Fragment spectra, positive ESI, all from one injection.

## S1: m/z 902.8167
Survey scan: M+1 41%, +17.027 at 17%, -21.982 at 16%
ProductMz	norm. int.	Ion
603.534	999	C39H71O4+
601.516	98
605.549	93	C39H73O4+
602.523	55
604.538	43
618.115	39
-> Level 3: TG 54:3 | C57H104O6 | [M+NH4]+. RT 1035 s. Energy setting: 23.

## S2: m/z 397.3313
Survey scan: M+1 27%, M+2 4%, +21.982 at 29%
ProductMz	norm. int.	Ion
397.331	999	precursor
127.112	114	C8H15O+
155.143	105	C10H19O+
57.070	72	C4H9+
81.070	71	C6H9+
99.080	30	C6H11O+
95.085	25	C7H11+
71.086	22	C5H11+
85.101	16	C6H13+
137.132	13	C10H17+
145.122	9	C8H17O2+
225.186	8
369.005	8
121.846	7
-> The ion is C24H45O4+. Likely class: Fatty Acyls. RT 1036 s. Energy setting: 23.

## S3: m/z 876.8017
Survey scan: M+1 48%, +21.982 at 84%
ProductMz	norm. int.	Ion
577.519	999	C37H69O4+
603.534	487	C39H71O4+
578.524	77
579.532	57
724.591	47
602.524	45
364.280	45
96.017	42
257.788	40
344.866	39
259.786	37
-> Level 3: TG 52:2 | C55H102O6 | [M+NH4]+. RT 1037 s. Energy setting: 23.

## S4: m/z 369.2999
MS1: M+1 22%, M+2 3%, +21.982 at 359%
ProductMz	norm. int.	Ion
369.300	999	precursor
127.112	232	C8H15O+
57.070	123	C4H9+
81.070	71	C6H9+
99.080	35	C6H11O+
109.101	26	C8H13+
155.143	19	C10H19O+
327.078	16
225.186	15	C14H25O2+ (C8H16O2 lost)
145.122	12	C8H17O2+
344.398	8
337.300	7
117.893	7
164.867	7
-> The ion is C22H41O4+. Likely class: Fatty Acyls. RT 1038 s. Energy setting: 23.

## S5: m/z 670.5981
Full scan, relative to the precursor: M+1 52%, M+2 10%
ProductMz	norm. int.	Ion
102.128	999
509.455	556	C32H61O4+ (C8H19NO2 lost)
481.425	403	C30H57O4+ (C10H23NO2 lost)
453.393	276	C28H53O4+
425.363	197	C26H49O4+
369.300	148	C22H41O4+
498.225	105
368.043	102
500.794	101
272.089	96
401.227	96
196.068	89
244.246	89
105.060	86
-> The ion is C40H80NO6+. Likely class: Glycerolipids. RT 1040 s. Energy setting: 23.

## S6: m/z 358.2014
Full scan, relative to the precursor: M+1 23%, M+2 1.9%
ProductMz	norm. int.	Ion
358.201	999	precursor
191.107	859	C12H15O2+ (C9H13NO2 lost)
120.116	334
163.922	324
-> The ion is C21H28NO4+. RT 1041 s. Energy setting: 23.

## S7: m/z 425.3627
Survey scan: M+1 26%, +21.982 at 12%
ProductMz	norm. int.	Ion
425.362	999	precursor
155.143	114	C10H19O+
81.070	86	C6H9+
127.112	61	C8H15O+
57.070	52	C4H9+
183.174	30	C12H23O+
71.086	30	C5H11+
95.086	26	C7H11+
85.101	24	C6H13+
109.101	23	C8H13+
99.080	18	C6H11O+
137.133	17	C10H17+
83.085	13	C6H11+
124.977	12
-> The ion is C26H49O4+. Possibly formed in the source. RT 1041 s. Energy setting: 23.

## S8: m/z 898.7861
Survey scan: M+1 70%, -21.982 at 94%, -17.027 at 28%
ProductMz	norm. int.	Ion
601.518	999	C39H69O4+
599.503	596	C39H67O4+
600.505	118
603.532	109
260.276	59
193.159	55	C13H21O+
128.014	55
237.216	51
-> Lipid: TG 54:5 (C57H100O6, [M+NH4]+). RT 1042 s. Energy setting: 23.

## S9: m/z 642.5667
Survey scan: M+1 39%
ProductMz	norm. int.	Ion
453.393	999	C28H53O4+ (C10H23NO2 lost)
102.128	721
481.425	506	C30H57O4+ (C8H19NO2 lost)
425.362	406	C26H49O4+
191.107	280	C12H15O2+
397.331	260	C24H45O4+
135.081	210	C9H11O+
187.008	119
358.080	118
140.151	113
326.902	112
590.316	108
-> The ion is C38H76NO6+. Likely class: Glycerolipids. RT 1042 s. Energy setting: 23.

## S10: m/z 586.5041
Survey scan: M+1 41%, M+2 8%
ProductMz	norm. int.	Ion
397.330	999	C24H45O4+ (C10H23NO2 lost)
425.362	762	C26H49O4+ (C8H19NO2 lost)
133.086	299
89.060	287
369.300	267	C22H41O4+
569.426	228
177.112	180
243.232	101	C15H31O2+
415.255	96
70.059	74
287.259	73
374.143	72
194.093	71
308.672	68
-> Tentative composition C34H68NO6+. RT 1042 s. Energy setting: 23.

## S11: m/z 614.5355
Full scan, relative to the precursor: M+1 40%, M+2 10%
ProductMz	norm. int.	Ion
425.363	999	C26H49O4+ (C10H23NO2 lost)
453.393	697	C28H53O4+ (C8H19NO2 lost)
397.332	441	C24H45O4+
415.252	185
133.086	133
369.301	123	C22H41O4+
353.160	115
89.060	110
171.899	106
66.947	102
210.170	100
-> C36H72NO6+; most likely C36H68O6 as [M+NH4]+. No structure assigned. Likely class: Glycerolipids. RT 1043 s. Energy setting: 23.

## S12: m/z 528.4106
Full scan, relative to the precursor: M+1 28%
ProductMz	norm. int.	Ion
89.060	999	C4H9O2+
133.086	814	C6H13O3+
511.385	740	C26H55O9+ (NH3 lost)
266.175	379	C15H24NO3+
177.112	303	C8H17O4+
371.228	251	C16H35O9+ (C10H23N lost)
508.692	232
229.217	225	C14H29O2+
358.959	219
507.417	208
216.207	202
226.036	201
77.953	185
528.406	184	precursor
-> The ion is C26H58NO9+. Likely class: Organooxygen compounds. RT 1045 s. Energy setting: 23.

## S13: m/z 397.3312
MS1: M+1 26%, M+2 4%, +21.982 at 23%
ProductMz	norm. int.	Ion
397.331	999	precursor
127.112	124	C8H15O+
155.143	98	C10H19O+
57.070	75	C4H9+
81.070	70	C6H9+
71.086	30	C5H11+
95.086	21	C7H11+
99.080	20	C6H11O+
85.101	16	C6H13+
109.101	15	C8H13+
134.118	12
225.185	12	C14H25O2+ (C10H20O2 lost)
253.215	9	C16H29O2+ (C8H16O2 lost)
173.153	9	C10H21O2+
-> The ion is C24H45O4+. Likely class: Fatty Acyls. Possibly formed in the source. RT 1047 s. Energy setting: 23.

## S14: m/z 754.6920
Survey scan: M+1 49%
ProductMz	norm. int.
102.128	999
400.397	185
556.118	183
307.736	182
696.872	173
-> The ion is C46H92NO6+. RT 1048 s. Energy setting: 23.

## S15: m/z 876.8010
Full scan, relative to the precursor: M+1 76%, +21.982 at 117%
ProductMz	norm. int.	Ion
577.518	999	C37H69O4+
603.533	516	C39H71O4+
579.535	131	C37H71O4+
575.503	89	C37H67O4+
578.521	64
102.128	53	C6H16N+
399.749	52
525.870	47
643.021	47
342.761	46
773.483	45
327.955	44
211.050	43
352.428	43
-> Lipid: TG 52:2 (C55H102O6, [M+NH4]+). RT 1048 s. Energy setting: 23.

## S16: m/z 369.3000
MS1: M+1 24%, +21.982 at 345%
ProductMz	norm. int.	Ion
369.300	999	precursor
127.112	243	C8H15O+
57.070	127	C4H9+
81.070	72	C6H9+
99.080	40	C6H11O+
109.101	33	C8H13+
327.078	15
71.085	15	C5H11+
145.122	14	C8H17O2+
155.143	12	C10H19O+
225.184	11	C14H25O2+ (C8H16O2 lost)
67.054	9
292.701	7
237.100	7
-> The ion is C22H41O4+. Likely class: Fatty Acyls. Possibly formed in the source. RT 1049 s. Energy setting: 23.

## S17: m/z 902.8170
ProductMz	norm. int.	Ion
603.534	999	C39H71O4+
601.519	120	C39H69O4+
604.538	96
605.546	59
602.524	48
265.253	37
668.039	33
470.933	33
434.784	32
881.393	32
768.484	31
699.127	31
314.973	29
-> [M+NH4]+ of TG 54:3, C57H104O6 (rule-based lipid annotation). RT 1050 s. Energy setting: 23.

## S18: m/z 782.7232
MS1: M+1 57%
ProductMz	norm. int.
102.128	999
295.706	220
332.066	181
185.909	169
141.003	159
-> The ion is C48H96NO6+. RT 1050 s. Energy setting: 23.

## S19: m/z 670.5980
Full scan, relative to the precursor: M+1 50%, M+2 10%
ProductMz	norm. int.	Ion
102.128	999
509.457	648	C32H61O4+ (C8H19NO2 lost)
481.425	312	C30H57O4+ (C10H23NO2 lost)
453.393	213	C28H53O4+
409.864	130
425.363	129	C26H49O4+
553.426	123
71.892	116
601.502	113
160.198	111
224.082	110
397.795	109
-> The ion is C40H80NO6+. Likely class: Glycerolipids. RT 1050 s. Energy setting: 23.

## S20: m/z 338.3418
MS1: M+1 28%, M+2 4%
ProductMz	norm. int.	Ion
338.342	999	precursor
321.315	128	C22H41O+ (NH3 lost)
303.305	89	C22H39+ (H2O + NH3 lost)
111.117	23	C8H15+
83.085	19	C6H11+
97.101	19	C7H13+
95.086	18	C7H11+
57.070	17	C4H9+
135.117	14	C10H15+
50.922	13
163.942	13
226.216	13	C14H28NO+ (C8H16 lost)
71.086	13	C5H11+
177.163	12	C13H21+ (C9H23NO lost)
-> The ion is C22H44NO+. RT 1051 s. Energy setting: 23.

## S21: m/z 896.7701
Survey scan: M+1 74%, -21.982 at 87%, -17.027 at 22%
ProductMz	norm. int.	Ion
599.503	999	C39H67O4+
601.517	93	C39H69O4+
597.488	85	C39H65O4+
879.742	82	C57H99O6+ (NH3 lost)
600.506	79
98.890	56
617.577	50
111.935	47
354.378	45
123.980	43
-> Lipid: TG 54:6 (C57H98O6, [M+NH4]+). RT 1052 s. Energy setting: 23.

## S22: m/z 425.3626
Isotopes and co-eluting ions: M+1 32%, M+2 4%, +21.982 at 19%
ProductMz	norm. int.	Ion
425.362	999	precursor
155.143	104	C10H19O+
81.070	82	C6H9+
95.085	41	C7H11+
57.070	38	C4H9+
99.080	38	C6H11O+
183.174	32	C12H23O+
127.112	31	C8H15O+
71.086	29	C5H11+
85.101	24	C6H13+
137.133	16	C10H17+
162.108	12
104.057	11
317.362	11
-> The ion is C26H49O4+. Possibly formed in the source. RT 1052 s. Energy setting: 23.

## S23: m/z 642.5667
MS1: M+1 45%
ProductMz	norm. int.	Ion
453.394	999	C28H53O4+ (C10H23NO2 lost)
102.128	899
481.423	865
425.363	648	C26H49O4+
191.106	404	C12H15O2+
83.107	213
395.801	197
642.576	197
285.839	187
319.672	182
186.964	182
263.214	181
472.074	172
186.775	168
-> The ion is C38H76NO6+. Likely class: Glycerolipids. RT 1053 s. Energy setting: 23.

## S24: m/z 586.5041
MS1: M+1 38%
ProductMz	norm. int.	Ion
425.362	999	C26H49O4+ (C8H19NO2 lost)
397.331	985	C24H45O4+ (C10H23NO2 lost)
133.086	458
89.060	370
369.302	252
177.112	171
569.424	167
117.091	161	C6H13O2+
570.740	109
323.805	105
112.940	101
392.340	94
401.029	91
-> Tentative composition C34H68NO6+. RT 1053 s. Energy setting: 23.

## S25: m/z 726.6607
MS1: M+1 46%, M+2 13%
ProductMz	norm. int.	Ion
102.128	999
537.487	227	C34H65O4+ (C10H23NO2 lost)
509.457	157	C32H61O4+
425.364	148
186.022	110
98.911	104
405.943	97
-> The ion is C44H88NO6+. Likely class: Glycerolipids. RT 1054 s. Energy setting: 23.

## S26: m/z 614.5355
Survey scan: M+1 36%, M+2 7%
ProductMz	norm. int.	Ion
425.363	999	C26H49O4+ (C10H23NO2 lost)
453.395	624	C28H53O4+ (C8H19NO2 lost)
397.332	482	C24H45O4+
369.300	175	C22H41O4+
357.068	164
133.086	161
102.128	153
415.256	150
89.080	114
563.094	106
229.104	104
71.970	103
177.128	103	C12H17O+
316.985	99
-> C36H72NO6+; most likely C36H68O6 as [M+NH4]+. No structure assigned. Likely class: Glycerolipids. RT 1054 s. Energy setting: 23.

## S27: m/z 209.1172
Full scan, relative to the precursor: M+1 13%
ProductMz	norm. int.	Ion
209.117	999	precursor
135.080	770	C9H11O+ (C3H6O2 lost)
149.023	33
-> The ion is C12H17O3+. RT 1055 s. Energy setting: 23.

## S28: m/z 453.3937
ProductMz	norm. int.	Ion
453.393	999	precursor
81.070	91	C6H9+
155.143	53	C10H19O+
183.174	49	C12H23O+
127.112	43	C8H15O+
57.070	33	C4H9+
69.072	30
260.066	28
71.086	27	C5H11+
-> The ion is C28H53O4+. RT 1057 s. Energy setting: 23.

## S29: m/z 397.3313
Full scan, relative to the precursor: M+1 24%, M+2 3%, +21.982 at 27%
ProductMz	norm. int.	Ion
397.331	999	precursor
155.143	108	C10H19O+
127.112	107	C8H15O+
81.070	93	C6H9+
57.070	75	C4H9+
99.080	29	C6H11O+
95.085	22	C7H11+
71.085	22	C5H11+
109.101	20	C8H13+
137.132	15	C10H17+
85.101	14	C6H13+
116.107	14
67.054	13	C5H7+
380.351	10
-> The ion is C24H45O4+. Likely class: Fatty Acyls. Possibly formed in the source. RT 1058 s. Energy setting: 23.

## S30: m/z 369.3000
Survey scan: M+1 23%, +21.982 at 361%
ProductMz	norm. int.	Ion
369.300	999	precursor
127.112	265	C8H15O+
57.070	151	C4H9+
81.070	63	C6H9+
99.080	36	C6H11O+
109.101	31	C8H13+
225.185	18	C14H25O2+ (C8H16O2 lost)
327.079	14
145.122	10
67.054	10
155.143	9
354.867	7
153.873	7
89.997	6
-> The ion is C22H41O4+. Likely class: Fatty Acyls. Possibly formed in the source. RT 1060 s. Energy setting: 23.

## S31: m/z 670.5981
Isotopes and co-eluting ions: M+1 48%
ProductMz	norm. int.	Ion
102.128	999
481.424	422	C30H57O4+ (C10H23NO2 lost)
509.457	421	C32H61O4+ (C8H19NO2 lost)
425.363	276	C26H49O4+
397.331	181	C24H45O4+
453.395	157	C28H53O4+
369.300	143	C22H41O4+
222.858	124
143.897	122
165.984	113
-> The ion is C40H80NO6+. Likely class: Glycerolipids. RT 1061 s. Energy setting: 23.

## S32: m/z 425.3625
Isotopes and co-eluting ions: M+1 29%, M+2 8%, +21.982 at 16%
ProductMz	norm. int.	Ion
425.362	999	precursor
155.143	93	C10H19O+
81.070	72	C6H9+
57.070	44	C4H9+
127.112	44	C8H15O+
95.085	42	C7H11+
71.085	38	C5H11+
183.175	30	C12H23O+
85.101	19	C6H13+
67.054	12	C5H7+
253.214	12
317.753	11
269.123	11
137.132	10	C10H17+
-> The ion is C26H49O4+. Possibly formed in the source. RT 1063 s. Energy setting: 23.

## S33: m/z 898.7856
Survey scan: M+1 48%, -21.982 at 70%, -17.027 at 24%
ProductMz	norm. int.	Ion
601.517	999	C39H69O4+
599.503	738	C39H67O4+
603.536	113	C39H71O4+
600.506	96
202.089	87
881.761	70	C57H101O6+ (NH3 lost)
534.990	63
602.527	56
176.930	56
233.223	55
258.165	54
461.475	51
396.341	50
161.211	48
-> triacylglycerol; TG 54:5; C57H100O6; [M+NH4]+. RT 1063 s. Energy setting: 23.

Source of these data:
Sample origin: Homo sapiens
MS platform: Thermo Orbitrap Exploris 240
Sample: treatment: mock infection; strain: HFF-hTERT fibroblasts; time: 24 hours post infection; material: cultured fibroblast cells; infection status: Uninfected; sample source: Primary human fibroblast cells (HFF)
Dataset: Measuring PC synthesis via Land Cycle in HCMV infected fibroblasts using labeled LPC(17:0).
